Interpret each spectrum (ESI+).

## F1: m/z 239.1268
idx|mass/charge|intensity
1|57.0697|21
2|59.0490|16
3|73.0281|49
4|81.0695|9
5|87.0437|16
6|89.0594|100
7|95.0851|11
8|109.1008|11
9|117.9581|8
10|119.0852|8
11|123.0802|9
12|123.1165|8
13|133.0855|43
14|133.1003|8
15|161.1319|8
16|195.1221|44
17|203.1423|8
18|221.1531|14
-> Likely formula C13H18O4 ([M+H]+, ion C13H19O4+). Retention 8.1 min.
Fragment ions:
  57.0697 = C4H9+
  59.0490 = C3H7O+
  73.0281 = C3H5O2+
  81.0695 = C6H9+
  87.0437 = C4H7O2+
  89.0594 = C4H9O2+
  95.0851 = C7H11+
  109.1008 = C8H13+
  119.0852 = C9H11+
  123.0802 = C8H11O+
  123.1165 = C9H15+
  133.0855 = C6H13O3+
  133.1003 = C10H13+
  161.1319 = C12H17+

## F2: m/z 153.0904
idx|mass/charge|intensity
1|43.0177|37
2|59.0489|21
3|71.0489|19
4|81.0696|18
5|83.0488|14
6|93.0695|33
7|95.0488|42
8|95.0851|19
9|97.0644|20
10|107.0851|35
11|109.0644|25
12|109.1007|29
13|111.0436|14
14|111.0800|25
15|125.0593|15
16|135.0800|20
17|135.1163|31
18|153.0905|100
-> Ion formula C9H13O2+; adduct and structure open. Retention 8.1 min.
Fragment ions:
  43.0177 = C2H3O+
  59.0489 = C3H7O+
  71.0489 = C4H7O+
  81.0696 = C6H9+
  83.0488 = C5H7O+
  93.0695 = C7H9+
  95.0488 = C6H7O+
  95.0851 = C7H11+
  97.0644 = C6H9O+
  107.0851 = C8H11+
  109.0644 = C7H9O+
  109.1007 = C8H13+
  111.0436 = C6H7O2+
  111.0800 = C7H11O+
  125.0593 = C7H9O2+
  135.0800 = C9H11O+
  153.0905 = C9H13O2+ precursor

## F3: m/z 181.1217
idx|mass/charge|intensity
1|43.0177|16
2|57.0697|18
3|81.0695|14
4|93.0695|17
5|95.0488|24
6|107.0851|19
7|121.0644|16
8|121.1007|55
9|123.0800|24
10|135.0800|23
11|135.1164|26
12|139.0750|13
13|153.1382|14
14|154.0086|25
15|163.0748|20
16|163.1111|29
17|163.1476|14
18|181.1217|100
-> Ion formula C11H17O2+; adduct and structure open. Retention 8.1 min.
Fragment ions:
  43.0177 = C2H3O+
  57.0697 = C4H9+
  81.0695 = C6H9+
  93.0695 = C7H9+
  95.0488 = C6H7O+
  107.0851 = C8H11+
  121.0644 = C8H9O+
  121.1007 = C9H13+
  123.0800 = C8H11O+
  135.0800 = C9H11O+
  135.1164 = C10H15+
  139.0750 = C8H11O2+
  163.1111 = C11H15O+
  181.1217 = C11H17O2+ precursor

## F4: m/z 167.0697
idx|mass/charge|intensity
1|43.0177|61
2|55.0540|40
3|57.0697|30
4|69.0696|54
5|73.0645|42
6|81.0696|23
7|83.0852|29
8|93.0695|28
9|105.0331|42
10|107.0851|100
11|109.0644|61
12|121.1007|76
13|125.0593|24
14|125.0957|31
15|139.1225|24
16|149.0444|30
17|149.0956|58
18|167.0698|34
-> Likely formula C9H10O3 ([M+H]+, ion C9H11O3+). Retention 8.1 min.
Fragment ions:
  43.0177 = C2H3O+
  55.0540 = C4H7+
  69.0696 = C5H9+
  81.0696 = C6H9+
  83.0852 = C6H11+
  93.0695 = C7H9+
  105.0331 = C7H5O+
  109.0644 = C7H9O+
  125.0593 = C7H9O2+
  167.0698 = C9H11O3+ precursor

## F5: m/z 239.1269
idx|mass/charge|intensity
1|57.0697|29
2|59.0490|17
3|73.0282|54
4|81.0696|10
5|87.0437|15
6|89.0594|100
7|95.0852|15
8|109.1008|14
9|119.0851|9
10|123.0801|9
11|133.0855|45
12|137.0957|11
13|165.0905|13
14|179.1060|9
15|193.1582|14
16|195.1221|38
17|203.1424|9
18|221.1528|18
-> Likely formula C13H18O4 ([M+H]+, ion C13H19O4+). Retention 8.1 min.
Fragment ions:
  57.0697 = C4H9+
  59.0490 = C3H7O+
  73.0282 = C3H5O2+
  81.0696 = C6H9+
  87.0437 = C4H7O2+
  89.0594 = C4H9O2+
  95.0852 = C7H11+
  109.1008 = C8H13+
  119.0851 = C9H11+
  123.0801 = C8H11O+
  133.0855 = C6H13O3+
  137.0957 = C9H13O+
  165.0905 = C10H13O2+
  179.1060 = C11H15O2+

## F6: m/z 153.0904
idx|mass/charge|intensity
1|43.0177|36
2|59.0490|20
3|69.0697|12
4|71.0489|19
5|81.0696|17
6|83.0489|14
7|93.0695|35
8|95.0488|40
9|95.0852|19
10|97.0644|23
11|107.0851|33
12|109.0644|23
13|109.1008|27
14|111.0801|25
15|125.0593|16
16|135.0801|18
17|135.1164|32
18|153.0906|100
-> Ion formula C9H13O2+; adduct and structure open. Retention 8.1 min.
Fragment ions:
  43.0177 = C2H3O+
  59.0490 = C3H7O+
  69.0697 = C5H9+
  71.0489 = C4H7O+
  81.0696 = C6H9+
  83.0489 = C5H7O+
  93.0695 = C7H9+
  95.0488 = C6H7O+
  95.0852 = C7H11+
  97.0644 = C6H9O+
  107.0851 = C8H11+
  109.0644 = C7H9O+
  109.1008 = C8H13+
  111.0801 = C7H11O+
  125.0593 = C7H9O2+
  135.0801 = C9H11O+
  153.0906 = C9H13O2+ precursor

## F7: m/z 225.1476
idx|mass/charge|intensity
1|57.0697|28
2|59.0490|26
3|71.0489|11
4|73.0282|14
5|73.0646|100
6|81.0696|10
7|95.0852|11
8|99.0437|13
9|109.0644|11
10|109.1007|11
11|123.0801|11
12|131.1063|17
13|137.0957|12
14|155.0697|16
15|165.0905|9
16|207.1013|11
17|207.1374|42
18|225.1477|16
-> Ion formula C13H21O3+; adduct and structure open. Retention 8.1 min.
Fragment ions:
  57.0697 = C4H9+
  59.0490 = C3H7O+
  71.0489 = C4H7O+
  73.0282 = C3H5O2+
  73.0646 = C4H9O+
  81.0696 = C6H9+
  95.0852 = C7H11+
  99.0437 = C5H7O2+
  109.0644 = C7H9O+
  109.1007 = C8H13+
  123.0801 = C8H11O+
  131.1063 = C7H15O2+
  137.0957 = C9H13O+
  155.0697 = C8H11O3+
  165.0905 = C10H13O2+
  207.1374 = C13H19O2+
  225.1477 = C13H21O3+ precursor

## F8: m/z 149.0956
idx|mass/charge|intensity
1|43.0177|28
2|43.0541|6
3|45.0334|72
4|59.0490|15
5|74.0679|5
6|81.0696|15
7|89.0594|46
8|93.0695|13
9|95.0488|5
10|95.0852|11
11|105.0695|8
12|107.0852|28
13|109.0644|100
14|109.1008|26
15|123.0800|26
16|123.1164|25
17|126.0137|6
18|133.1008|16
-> Ion formula C10H13O+; adduct and structure open. Retention 8.1 min.
Fragment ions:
  43.0177 = C2H3O+
  43.0541 = C3H7+
  45.0334 = C2H5O+
  59.0490 = C3H7O+
  81.0696 = C6H9+
  93.0695 = C7H9+
  95.0488 = C6H7O+
  95.0852 = C7H11+
  105.0695 = C8H9+
  107.0852 = C8H11+
  109.0644 = C7H9O+
  123.0800 = C8H11O+

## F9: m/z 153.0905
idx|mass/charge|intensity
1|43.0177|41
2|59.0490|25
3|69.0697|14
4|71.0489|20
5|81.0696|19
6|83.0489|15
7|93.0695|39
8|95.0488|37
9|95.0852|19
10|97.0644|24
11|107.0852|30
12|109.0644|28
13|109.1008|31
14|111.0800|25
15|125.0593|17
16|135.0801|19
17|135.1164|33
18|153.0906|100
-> Ion formula C9H13O2+; adduct and structure open. Retention 8.1 min.
Fragment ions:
  43.0177 = C2H3O+
  59.0490 = C3H7O+
  69.0697 = C5H9+
  71.0489 = C4H7O+
  81.0696 = C6H9+
  83.0489 = C5H7O+
  93.0695 = C7H9+
  95.0488 = C6H7O+
  95.0852 = C7H11+
  97.0644 = C6H9O+
  107.0852 = C8H11+
  109.0644 = C7H9O+
  109.1008 = C8H13+
  111.0800 = C7H11O+
  125.0593 = C7H9O2+
  135.0801 = C9H11O+
  153.0906 = C9H13O2+ precursor

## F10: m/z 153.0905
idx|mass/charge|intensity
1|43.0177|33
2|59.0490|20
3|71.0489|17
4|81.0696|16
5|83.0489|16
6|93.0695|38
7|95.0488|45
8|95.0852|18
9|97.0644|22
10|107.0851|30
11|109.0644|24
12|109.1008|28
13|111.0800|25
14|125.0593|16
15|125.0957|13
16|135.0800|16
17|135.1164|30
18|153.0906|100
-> Ion formula C9H13O2+; adduct and structure open. Retention 8.2 min.
Fragment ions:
  43.0177 = C2H3O+
  59.0490 = C3H7O+
  71.0489 = C4H7O+
  81.0696 = C6H9+
  83.0489 = C5H7O+
  93.0695 = C7H9+
  95.0488 = C6H7O+
  95.0852 = C7H11+
  97.0644 = C6H9O+
  107.0851 = C8H11+
  109.0644 = C7H9O+
  109.1008 = C8H13+
  111.0800 = C7H11O+
  125.0593 = C7H9O2+
  125.0957 = C8H13O+
  135.0800 = C9H11O+
  153.0906 = C9H13O2+ precursor

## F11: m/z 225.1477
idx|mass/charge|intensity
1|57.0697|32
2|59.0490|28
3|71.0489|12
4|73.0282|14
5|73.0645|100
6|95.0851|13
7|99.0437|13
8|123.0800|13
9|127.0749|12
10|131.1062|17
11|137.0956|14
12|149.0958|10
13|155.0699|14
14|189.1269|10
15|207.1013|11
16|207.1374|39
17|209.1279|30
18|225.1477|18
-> Ion formula C13H21O3+; adduct and structure open. Retention 8.2 min.
Fragment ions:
  57.0697 = C4H9+
  59.0490 = C3H7O+
  71.0489 = C4H7O+
  73.0282 = C3H5O2+
  73.0645 = C4H9O+
  95.0851 = C7H11+
  99.0437 = C5H7O2+
  123.0800 = C8H11O+
  127.0749 = C7H11O2+
  131.1062 = C7H15O2+
  137.0956 = C9H13O+
  149.0958 = C10H13O+
  155.0699 = C8H11O3+
  189.1269 = C13H17O+
  207.1374 = C13H19O2+
  225.1477 = C13H21O3+ precursor

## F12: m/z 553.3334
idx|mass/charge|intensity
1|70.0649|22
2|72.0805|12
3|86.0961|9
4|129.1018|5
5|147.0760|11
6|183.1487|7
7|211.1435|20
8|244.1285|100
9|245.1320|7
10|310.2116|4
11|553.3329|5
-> Likely formula C26H44N6O7 ([M+H]+, ion C26H45N6O7+). Retention 8.2 min.
Fragment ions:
  70.0649 = C4H8N+
  72.0805 = C4H10N+
  86.0961 = C5H12N+
  129.1018 = C6H13N2O+
  147.0760 = C5H11N2O3+
  183.1487 = C10H19N2O+
  211.1435 = C11H19N2O2+
  244.1285 = C10H18N3O4+
  310.2116 = C16H28N3O3+
  553.3329 = C26H45N6O7+ precursor
Structure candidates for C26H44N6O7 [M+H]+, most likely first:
  0.54 CC(C)CC(N)C(=O)N1CCCC1C(=O)NC(C(=O)N1CCCC1C(=O)NC(CCC(N)=O)C(=O)O)C(C)C
  0.46 none of these

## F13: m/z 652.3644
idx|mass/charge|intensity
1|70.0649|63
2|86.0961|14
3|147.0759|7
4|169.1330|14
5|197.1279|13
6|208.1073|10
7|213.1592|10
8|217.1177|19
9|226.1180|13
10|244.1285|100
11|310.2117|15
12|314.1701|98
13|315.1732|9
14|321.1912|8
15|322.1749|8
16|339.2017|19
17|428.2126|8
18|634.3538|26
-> Likely formula C30H49N7O9 ([M+H]+, ion C30H50N7O9+). Class: Polypeptides. Retention 8.2 min.
Fragment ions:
  70.0649 = C4H8N+
  86.0961 = C5H12N+
  147.0759 = C5H11N2O3+
  169.1330 = C9H17N2O+
  197.1279 = C10H17N2O2+
  208.1073 = C10H14N3O2+
  213.1592 = C11H21N2O2+
  217.1177 = C9H17N2O4+
  226.1180 = C10H16N3O3+
  244.1285 = C10H18N3O4+
  310.2117 = C16H28N3O3+
  314.1701 = C14H24N3O5+
  321.1912 = C16H25N4O3+
  322.1749 = C16H24N3O4+
  339.2017 = C16H27N4O4+
  428.2126 = C18H30N5O7+
  634.3538 = C30H48N7O8+

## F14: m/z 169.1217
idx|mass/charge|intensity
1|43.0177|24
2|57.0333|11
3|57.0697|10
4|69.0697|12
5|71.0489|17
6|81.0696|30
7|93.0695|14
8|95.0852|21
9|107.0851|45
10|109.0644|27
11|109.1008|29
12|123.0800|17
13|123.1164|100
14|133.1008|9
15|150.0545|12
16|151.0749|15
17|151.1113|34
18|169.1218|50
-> Likely formula C10H16O2 ([M+H]+, ion C10H17O2+). Retention 8.2 min.
Fragment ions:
  43.0177 = C2H3O+
  57.0333 = C3H5O+
  57.0697 = C4H9+
  69.0697 = C5H9+
  71.0489 = C4H7O+
  81.0696 = C6H9+
  93.0695 = C7H9+
  95.0852 = C7H11+
  107.0851 = C8H11+
  109.0644 = C7H9O+
  109.1008 = C8H13+
  123.0800 = C8H11O+
  123.1164 = C9H15+
  133.1008 = C10H13+
  151.1113 = C10H15O+
  169.1218 = C10H17O2+ precursor
Structure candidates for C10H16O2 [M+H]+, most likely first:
  0.05 diosphenol, CC1=C(O)C(=O)C(C(C)C)CC1
  0.05 Geranic acid, CC(C)=CCCC(C)=CC(=O)O
  0.04 Massoia lactone, CCCCCC1CC=CC(=O)O1
  0.86 none of these

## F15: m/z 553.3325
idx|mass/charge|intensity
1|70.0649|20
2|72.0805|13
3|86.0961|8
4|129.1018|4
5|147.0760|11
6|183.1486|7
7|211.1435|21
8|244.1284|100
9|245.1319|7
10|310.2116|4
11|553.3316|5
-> Likely formula C26H44N6O7 ([M+H]+, ion C26H45N6O7+). Retention 8.2 min.
Fragment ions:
  70.0649 = C4H8N+
  72.0805 = C4H10N+
  86.0961 = C5H12N+
  129.1018 = C6H13N2O+
  147.0760 = C5H11N2O3+
  183.1486 = C10H19N2O+
  211.1435 = C11H19N2O2+
  244.1284 = C10H18N3O4+
  310.2116 = C16H28N3O3+
  553.3316 = C26H45N6O7+ precursor
Structure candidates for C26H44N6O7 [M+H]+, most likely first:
  0.54 CC(C)CC(N)C(=O)N1CCCC1C(=O)NC(C(=O)N1CCCC1C(=O)NC(CCC(N)=O)C(=O)O)C(C)C
  0.46 none of these

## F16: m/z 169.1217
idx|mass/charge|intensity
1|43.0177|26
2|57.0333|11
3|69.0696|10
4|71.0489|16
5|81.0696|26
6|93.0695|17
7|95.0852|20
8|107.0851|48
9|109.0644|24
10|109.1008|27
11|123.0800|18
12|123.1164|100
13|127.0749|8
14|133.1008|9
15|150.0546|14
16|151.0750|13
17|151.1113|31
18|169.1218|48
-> Likely formula C10H16O2 ([M+H]+, ion C10H17O2+). Retention 8.2 min.
Fragment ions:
  43.0177 = C2H3O+
  57.0333 = C3H5O+
  69.0696 = C5H9+
  71.0489 = C4H7O+
  81.0696 = C6H9+
  93.0695 = C7H9+
  95.0852 = C7H11+
  107.0851 = C8H11+
  109.0644 = C7H9O+
  109.1008 = C8H13+
  123.0800 = C8H11O+
  123.1164 = C9H15+
  127.0749 = C7H11O2+
  133.1008 = C10H13+
  151.1113 = C10H15O+
  169.1218 = C10H17O2+ precursor

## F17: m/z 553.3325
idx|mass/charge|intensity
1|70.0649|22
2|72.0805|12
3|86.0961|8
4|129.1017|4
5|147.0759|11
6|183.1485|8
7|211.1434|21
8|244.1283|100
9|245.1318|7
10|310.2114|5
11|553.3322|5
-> Likely formula C26H44N6O7 ([M+H]+, ion C26H45N6O7+). Retention 8.2 min.
Fragment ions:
  70.0649 = C4H8N+
  72.0805 = C4H10N+
  86.0961 = C5H12N+
  129.1017 = C6H13N2O+
  147.0759 = C5H11N2O3+
  183.1485 = C10H19N2O+
  211.1434 = C11H19N2O2+
  244.1283 = C10H18N3O4+
  310.2114 = C16H28N3O3+
  553.3322 = C26H45N6O7+ precursor
Structure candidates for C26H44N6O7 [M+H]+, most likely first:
  0.54 CC(C)CC(N)C(=O)N1CCCC1C(=O)NC(C(=O)N1CCCC1C(=O)NC(CCC(N)=O)C(=O)O)C(C)C
  0.46 none of these

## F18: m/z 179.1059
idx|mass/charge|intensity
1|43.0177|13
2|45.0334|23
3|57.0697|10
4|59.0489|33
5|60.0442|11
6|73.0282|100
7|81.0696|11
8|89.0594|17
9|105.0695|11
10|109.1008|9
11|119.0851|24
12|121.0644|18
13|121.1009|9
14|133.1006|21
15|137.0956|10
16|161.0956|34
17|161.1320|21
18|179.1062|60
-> Ion formula C11H15O2+; adduct and structure open. Retention 8.2 min.
Fragment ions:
  43.0177 = C2H3O+
  45.0334 = C2H5O+
  57.0697 = C4H9+
  59.0489 = C3H7O+
  73.0282 = C3H5O2+
  81.0696 = C6H9+
  105.0695 = C8H9+
  109.1008 = C8H13+
  119.0851 = C9H11+
  121.0644 = C8H9O+
  121.1009 = C9H13+
  133.1006 = C10H13+
  137.0956 = C9H13O+
  161.0956 = C11H13O+
  179.1062 = C11H15O2+ precursor

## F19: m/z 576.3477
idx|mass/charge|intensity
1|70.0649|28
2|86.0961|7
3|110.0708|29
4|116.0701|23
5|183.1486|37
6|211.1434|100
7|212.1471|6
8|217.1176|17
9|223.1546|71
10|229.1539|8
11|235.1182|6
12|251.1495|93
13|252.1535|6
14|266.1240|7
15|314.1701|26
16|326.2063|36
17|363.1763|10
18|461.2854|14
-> Likely formula C28H45N7O6 ([M+H]+, ion C28H46N7O6+). Class: Polypeptides. Retention 8.2 min.
Fragment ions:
  70.0649 = C4H8N+
  86.0961 = C5H12N+
  110.0708 = C5H8N3+
  116.0701 = C5H10NO2+
  183.1486 = C10H19N2O+
  211.1434 = C11H19N2O2+
  217.1176 = C9H17N2O4+
  223.1546 = C11H19N4O+
  229.1539 = C11H21N2O3+
  235.1182 = C11H15N4O2+
  251.1495 = C12H19N4O2+
  266.1240 = C11H16N5O3+
  314.1701 = C14H24N3O5+
  326.2063 = C16H28N3O4+
  363.1763 = C16H23N6O4+
  461.2854 = C23H37N6O4+
Structure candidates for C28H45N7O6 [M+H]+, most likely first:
  0.30 CC(C)CC(NC(=O)C1CCCN1C(=O)C(CC(C)C)NC(=O)C(N)Cc1cnc[nH]1)C(=O)N1CCCC1C(=O)O
  0.04 CC(C)CC(N)C(=O)NC(Cc1cnc[nH]1)C(=O)N1CCCC1C(=O)NC(CC(C)C)C(=O)N1CCCC1C(=O)O (in silico)
  0.66 none of these

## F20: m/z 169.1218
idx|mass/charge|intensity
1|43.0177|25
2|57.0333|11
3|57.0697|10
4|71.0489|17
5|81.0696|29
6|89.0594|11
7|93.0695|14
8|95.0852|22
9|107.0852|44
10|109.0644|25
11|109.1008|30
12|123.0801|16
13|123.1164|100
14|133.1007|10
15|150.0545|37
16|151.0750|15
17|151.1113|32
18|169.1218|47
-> Likely formula C10H16O2 ([M+H]+, ion C10H17O2+). Retention 8.2 min.
Fragment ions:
  43.0177 = C2H3O+
  57.0333 = C3H5O+
  57.0697 = C4H9+
  71.0489 = C4H7O+
  81.0696 = C6H9+
  93.0695 = C7H9+
  95.0852 = C7H11+
  107.0852 = C8H11+
  109.0644 = C7H9O+
  109.1008 = C8H13+
  123.0801 = C8H11O+
  123.1164 = C9H15+
  133.1007 = C10H13+
  151.1113 = C10H15O+
  169.1218 = C10H17O2+ precursor
Structure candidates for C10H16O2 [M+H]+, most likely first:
  0.16 Chrysanthemic acid, CC(C)=CC1C(C(=O)O)C1(C)C
  0.06 Geranic acid, CC(C)=CCCC(C)=CC(=O)O
  0.06 jasmolactone, CC=CCCC1CCCC(=O)O1
  0.03 4,7-dimethylocta-3,6-dienoic acid, CC(C)=CCC(C)=CCC(=O)O
  0.69 none of these

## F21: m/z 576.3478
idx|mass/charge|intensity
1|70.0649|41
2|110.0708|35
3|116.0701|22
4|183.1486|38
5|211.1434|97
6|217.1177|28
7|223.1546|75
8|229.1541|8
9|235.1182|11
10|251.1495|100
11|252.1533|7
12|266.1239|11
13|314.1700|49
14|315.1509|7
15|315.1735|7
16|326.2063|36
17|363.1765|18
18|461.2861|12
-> Likely formula C28H45N7O6 ([M+H]+, ion C28H46N7O6+). Retention 8.2 min.
Fragment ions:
  70.0649 = C4H8N+
  110.0708 = C5H8N3+
  116.0701 = C5H10NO2+
  183.1486 = C10H19N2O+
  211.1434 = C11H19N2O2+
  217.1177 = C9H17N2O4+
  223.1546 = C11H19N4O+
  229.1541 = C11H21N2O3+
  235.1182 = C11H15N4O2+
  251.1495 = C12H19N4O2+
  266.1239 = C11H16N5O3+
  314.1700 = C14H24N3O5+
  326.2063 = C16H28N3O4+
  363.1765 = C16H23N6O4+
  461.2861 = C23H37N6O4+

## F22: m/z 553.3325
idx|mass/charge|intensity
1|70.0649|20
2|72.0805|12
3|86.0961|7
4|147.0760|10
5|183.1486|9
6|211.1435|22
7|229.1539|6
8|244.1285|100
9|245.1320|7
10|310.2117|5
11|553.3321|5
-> Likely formula C26H44N6O7 ([M+H]+, ion C26H45N6O7+). Retention 8.2 min.
Fragment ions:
  70.0649 = C4H8N+
  72.0805 = C4H10N+
  86.0961 = C5H12N+
  147.0760 = C5H11N2O3+
  183.1486 = C10H19N2O+
  211.1435 = C11H19N2O2+
  229.1539 = C11H21N2O3+
  244.1285 = C10H18N3O4+
  310.2117 = C16H28N3O3+
  553.3321 = C26H45N6O7+ precursor
Structure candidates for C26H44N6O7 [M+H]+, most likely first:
  0.54 CC(C)CC(N)C(=O)N1CCCC1C(=O)NC(C(=O)N1CCCC1C(=O)NC(CCC(N)=O)C(=O)O)C(C)C
  0.46 none of these

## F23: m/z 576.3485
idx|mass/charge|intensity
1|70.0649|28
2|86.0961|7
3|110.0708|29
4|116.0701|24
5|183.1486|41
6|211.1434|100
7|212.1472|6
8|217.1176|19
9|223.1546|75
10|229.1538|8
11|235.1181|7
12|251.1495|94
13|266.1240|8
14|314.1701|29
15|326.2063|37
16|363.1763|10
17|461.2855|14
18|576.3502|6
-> Likely formula C28H45N7O6 ([M+H]+, ion C28H46N7O6+). Retention 8.2 min.
Fragment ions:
  70.0649 = C4H8N+
  86.0961 = C5H12N+
  110.0708 = C5H8N3+
  116.0701 = C5H10NO2+
  183.1486 = C10H19N2O+
  211.1434 = C11H19N2O2+
  217.1176 = C9H17N2O4+
  223.1546 = C11H19N4O+
  229.1538 = C11H21N2O3+
  235.1181 = C11H15N4O2+
  251.1495 = C12H19N4O2+
  266.1240 = C11H16N5O3+
  314.1701 = C14H24N3O5+
  326.2063 = C16H28N3O4+
  363.1763 = C16H23N6O4+
  461.2855 = C23H37N6O4+
  576.3502 = C28H46N7O6+ precursor
Structure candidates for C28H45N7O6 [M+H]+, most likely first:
  0.30 CC(C)CC(NC(=O)C1CCCN1C(=O)C(CC(C)C)NC(=O)C(N)Cc1cnc[nH]1)C(=O)N1CCCC1C(=O)O
  0.04 CC(C)CC(N)C(=O)NC(Cc1cnc[nH]1)C(=O)N1CCCC1C(=O)NC(CC(C)C)C(=O)N1CCCC1C(=O)O (in silico)
  0.66 none of these

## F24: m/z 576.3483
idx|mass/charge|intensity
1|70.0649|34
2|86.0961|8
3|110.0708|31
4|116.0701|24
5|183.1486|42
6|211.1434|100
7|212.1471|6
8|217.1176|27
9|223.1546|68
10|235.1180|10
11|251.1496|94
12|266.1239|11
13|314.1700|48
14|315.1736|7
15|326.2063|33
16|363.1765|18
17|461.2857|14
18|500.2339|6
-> Likely formula C28H45N7O6 ([M+H]+, ion C28H46N7O6+). Retention 8.2 min.
Fragment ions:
  70.0649 = C4H8N+
  86.0961 = C5H12N+
  110.0708 = C5H8N3+
  116.0701 = C5H10NO2+
  183.1486 = C10H19N2O+
  211.1434 = C11H19N2O2+
  217.1176 = C9H17N2O4+
  223.1546 = C11H19N4O+
  235.1180 = C11H15N4O2+
  251.1496 = C12H19N4O2+
  266.1239 = C11H16N5O3+
  314.1700 = C14H24N3O5+
  326.2063 = C16H28N3O4+
  363.1765 = C16H23N6O4+
  461.2857 = C23H37N6O4+

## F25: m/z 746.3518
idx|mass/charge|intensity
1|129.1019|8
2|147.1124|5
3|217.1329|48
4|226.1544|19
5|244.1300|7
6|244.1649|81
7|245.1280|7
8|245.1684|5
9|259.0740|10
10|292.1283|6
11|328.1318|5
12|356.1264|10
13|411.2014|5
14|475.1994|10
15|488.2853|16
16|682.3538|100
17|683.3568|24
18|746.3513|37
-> Likely formula C35H51N7O9S ([M+H]+, ion C35H52N7O9S+). Class: Polypeptides. Retention 8.3 min.
Fragment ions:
  129.1019 = C6H13N2O+
  147.1124 = C6H15N2O2+
  217.1329 = C13H17N2O+
  226.1544 = C11H20N3O2+
  244.1300 = C11H14N7+
  244.1649 = C11H22N3O3+
  245.1280 = C14H17N2O2+
  292.1283 = C14H18N3O4+
  475.1994 = C23H31N4O5S+
  682.3538 = C34H48N7O8+
  746.3513 = C35H52N7O9S+ precursor
Structure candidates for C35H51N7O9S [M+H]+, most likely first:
  0.20 CS(=O)CCC(NC(=O)C1CCC(=O)N1)C(=O)N1CCCC1C(=O)NC(Cc1ccccc1)C(=O)N1CCCC1C(=O)NC(CCCCN)C(=O)O (in silico)
  0.80 none of these

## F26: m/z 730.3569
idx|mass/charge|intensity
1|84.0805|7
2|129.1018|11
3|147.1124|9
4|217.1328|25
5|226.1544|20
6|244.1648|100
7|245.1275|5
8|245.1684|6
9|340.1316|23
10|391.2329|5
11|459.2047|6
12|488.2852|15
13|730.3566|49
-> Likely formula C35H51N7O8S ([M+H]+, ion C35H52N7O8S+). Retention 8.3 min.
Fragment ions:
  84.0805 = C5H10N+
  129.1018 = C6H13N2O+
  147.1124 = C6H15N2O2+
  217.1328 = C13H17N2O+
  226.1544 = C11H20N3O2+
  244.1648 = C11H22N3O3+
  245.1275 = C14H17N2O2+
  391.2329 = C20H31N4O4+
  459.2047 = C23H31N4O4S+
  730.3566 = C35H52N7O8S+ precursor

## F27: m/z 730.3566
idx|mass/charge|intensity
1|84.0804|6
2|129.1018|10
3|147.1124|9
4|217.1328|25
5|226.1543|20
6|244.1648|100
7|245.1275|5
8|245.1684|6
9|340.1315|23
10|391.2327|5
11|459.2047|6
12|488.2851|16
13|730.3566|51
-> Likely formula C35H51N7O8S ([M+H]+, ion C35H52N7O8S+). Retention 8.3 min.
Fragment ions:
  84.0804 = C5H10N+
  129.1018 = C6H13N2O+
  147.1124 = C6H15N2O2+
  217.1328 = C13H17N2O+
  226.1543 = C11H20N3O2+
  244.1648 = C11H22N3O3+
  245.1275 = C14H17N2O2+
  391.2327 = C20H31N4O4+
  459.2047 = C23H31N4O4S+
  730.3566 = C35H52N7O8S+ precursor
Structure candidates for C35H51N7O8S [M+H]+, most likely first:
  0.23 CSCCC(NC(=O)C1CCC(=O)N1)C(=O)N1CCCC1C(=O)NC(Cc1ccccc1)C(=O)N1CCCC1C(=O)NC(CCCCN)C(=O)O (in silico)
  0.77 none of these

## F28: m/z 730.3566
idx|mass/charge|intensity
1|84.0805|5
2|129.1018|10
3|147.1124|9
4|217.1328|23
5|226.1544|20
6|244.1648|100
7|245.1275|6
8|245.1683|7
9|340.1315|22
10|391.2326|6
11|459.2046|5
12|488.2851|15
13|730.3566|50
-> Likely formula C35H51N7O8S ([M+H]+, ion C35H52N7O8S+). Retention 8.3 min.
Fragment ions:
  84.0805 = C5H10N+
  129.1018 = C6H13N2O+
  147.1124 = C6H15N2O2+
  217.1328 = C13H17N2O+
  226.1544 = C11H20N3O2+
  244.1648 = C11H22N3O3+
  245.1275 = C14H17N2O2+
  391.2326 = C20H31N4O4+
  459.2046 = C23H31N4O4S+
  730.3566 = C35H52N7O8S+ precursor

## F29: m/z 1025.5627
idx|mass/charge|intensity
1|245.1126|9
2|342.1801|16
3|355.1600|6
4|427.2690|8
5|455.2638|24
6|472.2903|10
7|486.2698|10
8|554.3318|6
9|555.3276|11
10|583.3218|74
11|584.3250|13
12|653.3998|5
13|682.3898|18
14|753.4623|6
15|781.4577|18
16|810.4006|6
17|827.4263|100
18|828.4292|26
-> No confident match or formula. Retention 8.3 min.

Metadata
Organism: Archangium primigenium
Mass spectrometer: Orbitrap Fusion
Sample metadata: method: Orbitrap Fusion
Study: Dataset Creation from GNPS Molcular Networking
